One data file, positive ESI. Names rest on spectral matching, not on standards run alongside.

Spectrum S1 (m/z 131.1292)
(131.129) 14.3 "C5H15N4+ precursor";
(114.103) 25.9 "C5H12N3+";
(97.076) 5.5;
(86.097) 5.7;
(85.084) 4.6;
(84.081) 18.7;
(72.081) 100.0 "C4H10N+";
(72.045) 10.0;
(70.065) 14.9;
(60.056) 33.1
Assignment: Tentative: Agmatine (C5H14N4, [M+H]+), N=C(N)NCCCCN, or a close isomer. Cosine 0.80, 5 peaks. Eluted at 17 s.

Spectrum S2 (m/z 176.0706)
(176.069) 16.2 "C10H10NO2+ precursor";
(145.065) 14.9;
(142.028) 80.7;
(141.020) 22.1;
(133.023) 50.0;
(132.015) 7.9;
(130.065) 100.0 "C9H8N+";
(128.031) 23.3;
(119.025) 16.0;
(56.965) 24.6
Assignment: Likely formula C10H9NO2 ([M+H]+, ion C10H10NO2+). Likely class: Indoles and derivatives. (p = 0.98). Eluted at 189 s.
Ranked candidates for C10H9NO2 [M+H]+: Indole-3-acetic acid, O=C(O)Cc1c[nH]c2ccccc12 (37%); 1,2-dihydroquinoline-2-carboxylic acid, O=C(O)C1C=Cc2ccccc2N1 (4%); other (59%)

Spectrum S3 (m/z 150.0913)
(150.091) 100.0 "C9H12NO+ precursor";
(132.080) 2.9 "C9H10N+";
(122.096) 11.7 "C8H12N+";
(122.019) 10.9;
(107.085) 4.5 "C8H11+";
(106.065) 30.9 "C7H8N+";
(99.004) 3.9;
(93.070) 3.9 "C7H9+";
(81.070) 2.5 "C6H9+";
(80.050) 6.7 "C5H6N+"
Assignment: Ion formula C9H12NO+; adduct and structure open. (p = 1.00). Eluted at 192 s.

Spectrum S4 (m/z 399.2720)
(399.273) 100.0 "C20H40NaO6+ precursor";
(381.263) 10.2 "C20H38NaO5+";
(229.092) 4.6;
(197.115) 5.6 "C9H18NaO3+"
Assignment: Likely formula C20H40O6 ([M+Na]+, ion C20H40NaO6+). (p = 0.97). Eluted at 194 s.
Ranked candidates for C20H40O6 [M+Na]+: 3,8,12,13-tetrahydroxy-10,14-dimethyloctadecanoic acid, CCCCC(C)C(O)C(O)CC(C)CC(O)CCCCC(O)CC(=O)O (5%); 3,6,8,11-Tetrahydroxy-16,17-dimethyloctadecanoic acid, CC(C)C(C)CCCCC(O)CCC(O)CC(O)CCC(O)CC(=O)O (5%); other (90%)

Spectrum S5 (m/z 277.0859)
(277.086) 100.0 "C18H13O3+ precursor";
(260.168) 2.1;
(249.091) 9.4 "C17H13O2+";
(231.081) 9.5 "C17H11O+";
(221.097) 4.8 "C16H13O+";
(203.085) 2.9 "C16H11+";
(193.101) 1.9 "C15H13+";
(151.904) 2.0
Assignment: Ion formula C18H13O3+; adduct and structure open. (p = 1.00). Eluted at 204 s.

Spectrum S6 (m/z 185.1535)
(139.112) 89.3 "C9H15O+";
(121.101) 58.9 "C9H13+";
(111.117) 25.3 "C8H15+";
(97.101) 53.7 "C7H13+";
(97.065) 26.2 "C6H9O+";
(93.070) 32.8 "C7H9+";
(84.960) 29.4;
(81.070) 47.6 "C6H9+";
(69.070) 100.0 "C5H9+";
(55.055) 24.4 "C4H7+"
Assignment: Ion formula C11H21O2+; adduct and structure open. Likely class: Fatty Acyls. (p = 1.00). Eluted at 297 s.

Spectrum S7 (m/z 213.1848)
(167.143) 43.5 "C11H19O+";
(149.133) 100.0 "C11H17+";
(121.101) 25.8;
(111.080) 26.2 "C7H11O+";
(107.086) 35.7 "C8H11+";
(97.065) 22.8 "C6H9O+";
(93.070) 37.9 "C7H9+";
(83.086) 85.0 "C6H11+";
(69.070) 59.9 "C5H9+";
(55.055) 22.0 "C4H7+"
Assignment: Ion formula C13H25O2+; adduct and structure open. (p = 1.00). Eluted at 344 s.

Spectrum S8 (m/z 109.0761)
(109.076) 100.0 "C6H9N2+ precursor";
(93.045) 3.5 "C5H5N2+";
(87.004) 7.5;
(83.061) 4.3 "C4H7N2+";
(82.065) 4.2 "C5H8N+";
(81.070) 8.1;
(79.055) 4.1;
(69.045) 3.4 "C3H5N2+";
(68.050) 4.1 "C4H6N+";
(67.055) 9.5 "C5H7+"
Assignment: Ion formula C6H9N2+; adduct and structure open. (p = 1.00). Eluted at 563 s.

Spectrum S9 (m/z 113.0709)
(113.071) 100.0 "C5H9N2O+ precursor";
(96.081) 3.0;
(96.044) 3.3 "C5H6NO+";
(90.948) 2.6;
(83.061) 29.2 "C4H7N2+";
(72.938) 6.7;
(72.081) 7.0;
(69.045) 45.0 "C3H5N2+";
(59.061) 4.4 "C2H7N2+";
(55.055) 3.2 "C4H7+"
Assignment: Ion formula C5H9N2O+; adduct and structure open. (p = 1.00). Eluted at 707 s.

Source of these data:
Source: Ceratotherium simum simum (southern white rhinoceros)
MS platform: Q Exactive
Preparation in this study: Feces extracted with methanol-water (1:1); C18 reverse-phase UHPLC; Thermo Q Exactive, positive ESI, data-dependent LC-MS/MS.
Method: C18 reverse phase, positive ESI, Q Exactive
Health: healthy
Sex: female
Extract: methanol-water (1:1)
Latitude and longitude as deposited: 32.88 N, 117.23 W
Setting: zoo
Material: feces
Study: SD Zoo - Rhino fecal samples 2019
